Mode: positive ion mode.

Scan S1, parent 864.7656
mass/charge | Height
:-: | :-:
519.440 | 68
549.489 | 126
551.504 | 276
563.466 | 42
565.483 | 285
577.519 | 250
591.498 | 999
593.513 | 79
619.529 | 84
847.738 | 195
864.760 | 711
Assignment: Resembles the [M+NH4]+ spectrum of TG 49:1 (m/z 836.7702); the precursor differs by +CO. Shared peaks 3, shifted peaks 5. So [M+NH4]+ of C53H98O7. Treat the relationship as a lead only. Observed at 9.4 min.
Peak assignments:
  549.489 = C35H65O4+
  551.504 = C35H67O4+
  563.466 = C35H63O5+
  565.483 = C35H65O5+
  577.519 = C37H69O4+
  591.498 = C37H67O5+
  593.513 = C37H69O5+
  619.529 = C39H71O5+
  864.760 = C53H102NO7+ (precursor)

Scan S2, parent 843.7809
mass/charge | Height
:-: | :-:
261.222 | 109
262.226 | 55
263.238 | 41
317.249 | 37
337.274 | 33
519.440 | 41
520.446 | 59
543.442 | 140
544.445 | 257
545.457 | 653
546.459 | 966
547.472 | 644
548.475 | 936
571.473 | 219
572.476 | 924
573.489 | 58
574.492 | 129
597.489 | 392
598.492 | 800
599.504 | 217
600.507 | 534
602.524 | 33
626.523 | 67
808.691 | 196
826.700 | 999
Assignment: No annotation. Observed at 9.7 min.

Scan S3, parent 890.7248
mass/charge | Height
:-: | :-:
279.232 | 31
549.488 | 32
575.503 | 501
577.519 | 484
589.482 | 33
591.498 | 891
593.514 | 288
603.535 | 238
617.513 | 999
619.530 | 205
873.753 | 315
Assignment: Best ion formula, uncertain: C57H96NO6+. Observed at 9.4 min.
Peak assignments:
  575.503 = C37H67O4+
  577.519 = C37H69O4+
  591.498 = C37H67O5+
  593.514 = C37H69O5+
  603.535 = C39H71O4+
  617.513 = C39H69O5+
  619.530 = C39H71O5+

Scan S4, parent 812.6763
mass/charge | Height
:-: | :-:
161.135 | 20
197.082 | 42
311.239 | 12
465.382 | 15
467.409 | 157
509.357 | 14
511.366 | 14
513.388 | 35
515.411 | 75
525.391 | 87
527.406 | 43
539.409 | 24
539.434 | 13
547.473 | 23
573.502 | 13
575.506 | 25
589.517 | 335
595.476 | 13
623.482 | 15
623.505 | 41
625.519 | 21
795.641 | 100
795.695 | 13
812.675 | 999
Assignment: The ion is C49H91NNaO6+. This ion alone may not settle the call. Confidence 0.92. Observed at 9.4 min.
Peak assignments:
  197.082 = C10H13O4+
  525.391 = C32H54NaO4+
  527.406 = C32H56NaO4+
  539.409 = C33H56NaO4+
  539.434 = C32H59O6+
  575.506 = C37H67O4+
  589.517 = C36H70NaO4+
  623.505 = C39H68NaO4+
  625.519 = C39H70NaO4+
  812.675 = C49H91NNaO6+ (precursor)

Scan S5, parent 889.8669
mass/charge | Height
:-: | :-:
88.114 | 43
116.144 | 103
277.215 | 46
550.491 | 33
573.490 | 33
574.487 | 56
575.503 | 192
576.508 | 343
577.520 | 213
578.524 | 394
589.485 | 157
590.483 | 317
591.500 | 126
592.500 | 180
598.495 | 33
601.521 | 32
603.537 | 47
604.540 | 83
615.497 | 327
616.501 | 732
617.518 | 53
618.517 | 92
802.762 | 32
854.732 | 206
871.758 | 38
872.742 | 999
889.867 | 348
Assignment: Unassigned. Observed at 9.5 min.

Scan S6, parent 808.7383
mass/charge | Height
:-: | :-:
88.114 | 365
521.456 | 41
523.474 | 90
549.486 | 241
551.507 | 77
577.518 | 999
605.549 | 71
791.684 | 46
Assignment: The ion is C50H98NO6+. Confidence 0.96. Observed at 9.5 min.
Peak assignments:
  521.456 = C33H61O4+
  523.474 = C33H63O4+
  549.486 = C35H65O4+
  551.507 = C35H67O4+
  577.518 = C37H69O4+
  605.549 = C39H73O4+

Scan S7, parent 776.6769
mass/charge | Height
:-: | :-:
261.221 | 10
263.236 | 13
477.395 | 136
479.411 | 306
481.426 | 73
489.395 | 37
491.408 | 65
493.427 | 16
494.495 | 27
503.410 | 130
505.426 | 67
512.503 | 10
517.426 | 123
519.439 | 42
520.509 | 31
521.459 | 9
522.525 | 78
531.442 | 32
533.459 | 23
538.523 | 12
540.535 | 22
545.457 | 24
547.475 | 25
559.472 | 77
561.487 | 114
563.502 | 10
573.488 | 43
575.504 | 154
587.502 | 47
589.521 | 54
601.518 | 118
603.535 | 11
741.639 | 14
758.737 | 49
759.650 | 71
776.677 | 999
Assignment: The ion is C48H90NO6+. Likely class: Glycerolipids. Confidence 0.99. Observed at 9.4 min.
Peak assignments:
  263.236 = C18H31O+
  477.395 = C30H53O4+
  479.411 = C30H55O4+
  481.426 = C30H57O4+
  489.395 = C31H53O4+
  491.408 = C31H55O4+
  493.427 = C31H57O4+
  494.495 = C32H64NO2+
  503.410 = C32H55O4+
  505.426 = C32H57O4+
  517.426 = C33H57O4+
  519.439 = C33H59O4+
  520.509 = C34H66NO2+
  522.525 = C34H68NO2+
  531.442 = C34H59O4+
  533.459 = C34H61O4+
  540.535 = C34H70NO3+
  545.457 = C35H61O4+
  547.475 = C35H63O4+
  559.472 = C36H63O4+
  561.487 = C36H65O4+
  573.488 = C37H65O4+
  575.504 = C37H67O4+
  587.502 = C38H67O4+
  589.521 = C38H69O4+
  601.518 = C39H69O4+
  741.639 = C48H85O5+
  759.650 = C48H87O6+
  776.677 = C48H90NO6+ (precursor)

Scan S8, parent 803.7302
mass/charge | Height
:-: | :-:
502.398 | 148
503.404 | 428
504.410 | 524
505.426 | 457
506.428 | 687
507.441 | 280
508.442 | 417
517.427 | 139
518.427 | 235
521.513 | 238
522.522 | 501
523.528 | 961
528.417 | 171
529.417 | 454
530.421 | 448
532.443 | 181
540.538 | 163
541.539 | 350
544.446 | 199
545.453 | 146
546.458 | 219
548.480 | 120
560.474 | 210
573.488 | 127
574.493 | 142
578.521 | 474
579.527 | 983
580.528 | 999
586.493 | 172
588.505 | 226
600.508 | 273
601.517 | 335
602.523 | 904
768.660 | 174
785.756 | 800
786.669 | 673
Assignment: No confident match or formula. Observed at 9.5 min.

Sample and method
Run type: pooled QC
Method: positive ion mode
Title: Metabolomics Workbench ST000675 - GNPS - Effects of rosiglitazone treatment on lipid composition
